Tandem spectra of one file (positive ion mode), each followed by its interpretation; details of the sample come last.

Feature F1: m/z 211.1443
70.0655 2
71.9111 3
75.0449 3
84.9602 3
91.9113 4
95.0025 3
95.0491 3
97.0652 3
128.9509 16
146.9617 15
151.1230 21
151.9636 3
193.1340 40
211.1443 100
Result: Peaks explained: 193.1340 C11H17N2O+, 151.1230 C9H15N2+, 95.0491 C6H7O+, 75.0449 C3H7O2+. Ion C11H19N2O2+, likely [M+H]+ of C11H18N2O2; structure open. It comes off at 140 s.

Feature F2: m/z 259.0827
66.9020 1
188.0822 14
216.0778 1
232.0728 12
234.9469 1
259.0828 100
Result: Main product ions: 232.0728 C11H10N3O3+, 216.0778 C11H10N3O2+, 188.0822 C10H10N3O+. Ion C12H11N4O3+, likely [M+H]+ of C12H10N4O3; structure open. Class: Pteridines and derivatives. It comes off at 142 s.
Ranked candidates for C12H10N4O3 [M+H]+: 8-methoxy-7-methyl-1H-benzo[g]pteridine-2,4-dione, COc1cc2nc3[nH]c(=O)[nH]c(=O)c3nc2cc1C: 10% | 11-hydroxylumichrome, Cc1cc2nc3[nH]c(=O)[nH]c(=O)c3nc2cc1CO: 7% | something else: 83%

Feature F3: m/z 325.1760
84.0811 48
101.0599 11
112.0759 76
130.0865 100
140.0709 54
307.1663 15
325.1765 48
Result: Peaks explained: 140.0709 C7H10NO2+, 130.0865 C6H12NO2+, 112.0759 C6H10NO+. Ion formula probably C16H25N2O5+. It comes off at 146 s.

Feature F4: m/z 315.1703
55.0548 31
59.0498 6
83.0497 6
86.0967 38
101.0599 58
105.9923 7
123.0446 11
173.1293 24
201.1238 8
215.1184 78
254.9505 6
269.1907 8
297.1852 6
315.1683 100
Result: No confident match or formula. It comes off at 147 s.

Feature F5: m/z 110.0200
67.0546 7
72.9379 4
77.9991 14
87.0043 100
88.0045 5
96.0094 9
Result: No confident match or formula. It comes off at 148 s.

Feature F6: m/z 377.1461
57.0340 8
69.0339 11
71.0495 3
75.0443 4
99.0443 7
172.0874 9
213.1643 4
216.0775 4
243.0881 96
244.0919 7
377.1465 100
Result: Fragments: 243.0881 C12H11N4O2+, 172.0874 C10H10N3+, 69.0339 C4H5O+, 57.0340 C3H5O+. [M+H]+, C17H20N4O6, Cc1cc2nc3c(O)nc(=O)nc-3n(CC(O)C(O)C(O)CO)c2cc1C, Riboflavin [level 2]. Compound class: Organoheterocyclic compounds / Pteridines and derivatives. It comes off at 150 s.

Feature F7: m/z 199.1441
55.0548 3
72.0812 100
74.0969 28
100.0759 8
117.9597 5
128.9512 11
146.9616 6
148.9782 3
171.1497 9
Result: Peaks explained: 74.0969 C4H12N+, 72.0812 C4H10N+. Composition C10H19N2O2+; not identified further. It comes off at 153 s.
Ranked candidates: 3,6-Diisopropylpiperazine-2,5-dione, CC(C)C1NC(=O)C(C(C)C)NC1=O as [M+H]+: 18% | 3-propan-2-yl-6-propylpiperazine-2,5-dione, CCCC1NC(=O)C(C(C)C)NC1=O as [M+H]+: 4% | Valylvaline, CC(C)C(N)C(=O)NC(C(=O)O)C(C)C as [M+H-H2O]+: 4% | something else: 74%

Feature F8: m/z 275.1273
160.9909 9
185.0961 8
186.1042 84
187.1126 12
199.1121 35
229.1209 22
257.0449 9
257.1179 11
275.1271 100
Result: Peaks explained: 257.1179 C16H17O3+, 199.1121 C14H15O+, 187.1126 C13H15O+, 185.0961 C13H13O+. Ion formula probably C16H19O4+. It comes off at 153 s.
Ranked candidates for C16H18O4 [M+H]+: COc1cc2c(cc1C)C1=C(C)C(=O)OC1C(O)C2C: 18% | something else: 82%

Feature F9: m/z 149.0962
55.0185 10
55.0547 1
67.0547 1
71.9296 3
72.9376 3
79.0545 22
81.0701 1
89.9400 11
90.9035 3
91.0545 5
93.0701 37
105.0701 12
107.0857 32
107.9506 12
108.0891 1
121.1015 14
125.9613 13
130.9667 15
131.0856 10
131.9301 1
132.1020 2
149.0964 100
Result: Peaks explained: 121.1015 C9H13+, 107.0857 C8H11+, 93.0701 C7H9+, 79.0545 C6H7+. Composition C10H13O+; not identified further. It comes off at 154 s.

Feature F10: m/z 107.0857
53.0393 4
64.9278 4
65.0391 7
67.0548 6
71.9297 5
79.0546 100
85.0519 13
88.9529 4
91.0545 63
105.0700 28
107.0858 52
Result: Fragments: 91.0545 C7H7+, 79.0546 C6H7+, 67.0548 C5H7+, 65.0391 C5H5+. Composition C8H11+; not identified further. May be an in-source fragment of F9. It comes off at 155 s.

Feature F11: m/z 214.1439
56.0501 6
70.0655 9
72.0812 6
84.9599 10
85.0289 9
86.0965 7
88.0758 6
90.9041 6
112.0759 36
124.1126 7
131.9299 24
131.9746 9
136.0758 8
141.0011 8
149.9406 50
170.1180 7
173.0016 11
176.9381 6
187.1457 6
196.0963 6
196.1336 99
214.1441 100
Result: Fragments: 196.1336 C11H18NO2+, 112.0759 C6H10NO+. Composition C11H20NO3+; not identified further. It comes off at 156 s.

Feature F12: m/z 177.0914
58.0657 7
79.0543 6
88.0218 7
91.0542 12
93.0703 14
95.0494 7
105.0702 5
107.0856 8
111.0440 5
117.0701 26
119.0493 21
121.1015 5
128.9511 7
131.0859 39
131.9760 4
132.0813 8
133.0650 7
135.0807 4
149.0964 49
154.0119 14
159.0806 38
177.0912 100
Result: Fragments: 159.0806 C11H11O+, 149.0964 C10H13O+, 131.0859 C10H11+, 119.0493 C8H7O+, 117.0701 C9H9+, 93.0703 C7H9+. Composition C11H13O2+; not identified further. May be an in-source fragment. It comes off at 156 s.

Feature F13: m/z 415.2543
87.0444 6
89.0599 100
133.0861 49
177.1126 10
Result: Assigned ions: 177.1126 C8H17O4+, 133.0861 C6H13O3+, 89.0599 C4H9O2+, 87.0444 C4H7O2+. Formula C18H38O10, ion [M+H]+. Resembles Nonaethylene glycol (OCCOCCOCCOCCOCCOCCOCCOCCOCCO) but not peak for peak; possibly an isomer. It comes off at 158 s.

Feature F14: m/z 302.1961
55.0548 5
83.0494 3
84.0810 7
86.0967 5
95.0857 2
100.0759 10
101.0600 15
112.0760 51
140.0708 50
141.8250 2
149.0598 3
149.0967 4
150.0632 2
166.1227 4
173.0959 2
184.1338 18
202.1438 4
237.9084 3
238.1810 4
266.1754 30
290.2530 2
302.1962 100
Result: Peaks explained: 266.1754 C15H24NO3+, 140.0708 C7H10NO2+, 112.0760 C6H10NO+. Ion C15H28NO5+, likely [M+H]+ of C15H27NO5; structure open. It comes off at 158 s.

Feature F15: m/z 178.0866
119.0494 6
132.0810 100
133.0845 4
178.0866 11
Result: Assigned ions: 132.0810 C9H10N+, 119.0494 C8H7O+. Ion C10H12NO2+, likely [M+H]+ of C10H11NO2; structure open. It comes off at 159 s.
Ranked candidates for C10H11NO2 [M+H]+: 1,2,3,4-Tetrahydroisoquinoline-3-carboxylic acid, O=C(O)C1Cc2ccccc2CN1: 12% | O=C(O)C1NCCc2ccccc21: 3% | something else: 85%

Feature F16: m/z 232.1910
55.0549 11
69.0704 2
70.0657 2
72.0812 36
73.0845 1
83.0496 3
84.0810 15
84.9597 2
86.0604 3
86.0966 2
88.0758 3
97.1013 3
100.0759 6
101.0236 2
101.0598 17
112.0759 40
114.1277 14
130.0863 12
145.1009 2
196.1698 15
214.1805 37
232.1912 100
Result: Main product ions: 214.1805 C12H24NO2+, 112.0759 C6H10NO+. Ion C12H26NO3+, likely [M+H]+ of C12H25NO3; structure open. It comes off at 160 s.

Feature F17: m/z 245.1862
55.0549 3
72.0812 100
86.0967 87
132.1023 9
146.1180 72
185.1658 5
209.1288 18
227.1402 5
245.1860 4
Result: Main product ions: 185.1658 C10H21N2O+, 146.1180 C7H16NO2+, 132.1023 C6H14NO2+, 86.0967 C5H12N+, 72.0812 C4H10N+. Ion C12H25N2O3+, likely [M+H]+ of C12H24N2O3; structure open. Class: Carboxylic acids and derivatives. It comes off at 160 s.

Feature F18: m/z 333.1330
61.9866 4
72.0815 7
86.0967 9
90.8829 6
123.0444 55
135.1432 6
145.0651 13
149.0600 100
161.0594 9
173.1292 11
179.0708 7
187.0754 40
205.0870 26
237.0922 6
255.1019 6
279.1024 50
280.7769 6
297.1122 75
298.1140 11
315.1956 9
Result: Assigned ions: 297.1122 C18H17O4+, 279.1024 C18H15O3+, 205.0870 C12H13O3+, 187.0754 C12H11O2+, 149.0600 C9H9O2+, 123.0444 C7H7O2+. Composition C18H21O6+; not identified further. It comes off at 161 s.

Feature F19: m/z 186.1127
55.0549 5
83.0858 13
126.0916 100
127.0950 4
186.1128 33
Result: Fragments: 126.0916 C7H12NO+, 83.0858 C6H11+, 55.0549 C4H7+. Composition C9H16NO3+; not identified further. It comes off at 161 s.

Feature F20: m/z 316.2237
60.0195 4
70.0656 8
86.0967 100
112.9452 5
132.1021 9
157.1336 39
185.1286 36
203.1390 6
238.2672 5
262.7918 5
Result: Fragment formulas: 185.1286 C9H17N2O2+, 157.1336 C8H17N2O+, 86.0967 C5H12N+. Ion C15H30N3O4+, likely [M+H]+ of C15H29N3O4; structure open. It comes off at 164 s.
Ranked candidates for C15H29N3O4 [M+H]+: Ala-Ile-Ile, CCC(C)C(NC(=O)C(NC(=O)C(C)N)C(C)CC)C(=O)O: 8% | Ala-Ile-Leu, CCC(C)C(NC(=O)C(C)N)C(=O)NC(CC(C)C)C(=O)O: 6% | Ala-Leu-Ile, CCC(C)C(NC(=O)C(CC(C)C)NC(=O)C(C)N)C(=O)O: 5% | Ala-Leu-Leu, CC(C)CC(NC(=O)C(CC(C)C)NC(=O)C(C)N)C(=O)O: 3% | something else: 78%

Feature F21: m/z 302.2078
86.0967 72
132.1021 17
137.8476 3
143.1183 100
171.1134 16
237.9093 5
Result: Peaks explained: 171.1134 C8H15N2O2+, 143.1183 C7H15N2O+, 132.1021 C6H14NO2+, 86.0967 C5H12N+. Ion C14H28N3O4+, likely [M+H]+ of C14H27N3O4; structure open. It comes off at 167 s.
Ranked candidates for C14H27N3O4 [M+H]+: Gly-Ile-Ile, CCC(C)C(NC(=O)C(NC(=O)CN)C(C)CC)C(=O)O: 17% | Gly-Leu-Ile, CCC(C)C(NC(=O)C(CC(C)C)NC(=O)CN)C(=O)O: 5% | Gly-Ile-Leu, CCC(C)C(NC(=O)CN)C(=O)NC(CC(C)C)C(=O)O: 4% | something else: 74%

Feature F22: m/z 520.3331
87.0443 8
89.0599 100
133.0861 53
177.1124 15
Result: Peaks explained: 177.1124 C8H17O4+, 133.0861 C6H13O3+, 89.0599 C4H9O2+. Level 2: undecaethylene glycol | C22H46O12 | [M+NH4]+ | OCCOCCOCCOCCOCCOCCOCCOCCOCCOCCOCCO. (Organic oxygen compounds > Organooxygen compounds). It comes off at 170 s.

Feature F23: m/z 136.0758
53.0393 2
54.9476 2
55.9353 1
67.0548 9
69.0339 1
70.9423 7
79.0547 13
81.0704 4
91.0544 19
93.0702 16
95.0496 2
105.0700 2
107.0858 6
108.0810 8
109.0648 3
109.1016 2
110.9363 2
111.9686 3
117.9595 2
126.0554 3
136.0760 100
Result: Fragments: 93.0702 C7H9+, 91.0544 C7H7+, 79.0547 C6H7+. Composition C8H10NO+; not identified further. It comes off at 170 s.

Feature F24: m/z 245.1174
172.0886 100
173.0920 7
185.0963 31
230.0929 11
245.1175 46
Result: Composition C15H17O3+; not identified further. It comes off at 171 s.

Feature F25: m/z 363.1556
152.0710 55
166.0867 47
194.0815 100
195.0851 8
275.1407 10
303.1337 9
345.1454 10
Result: Ion formula probably C18H23N2O6+. It comes off at 174 s.

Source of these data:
Source: Rattus norvegicus
Acquired on: Q Exactive
Preparation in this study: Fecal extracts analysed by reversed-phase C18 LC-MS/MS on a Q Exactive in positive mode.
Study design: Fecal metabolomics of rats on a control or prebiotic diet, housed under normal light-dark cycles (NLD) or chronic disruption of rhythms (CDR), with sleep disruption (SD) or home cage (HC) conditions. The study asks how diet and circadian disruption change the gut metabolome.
Material: feces
Setting: chronic disruption of rhythms
Treatment: prebiotic diet
Data set: ONR Primary - Rat - fecal
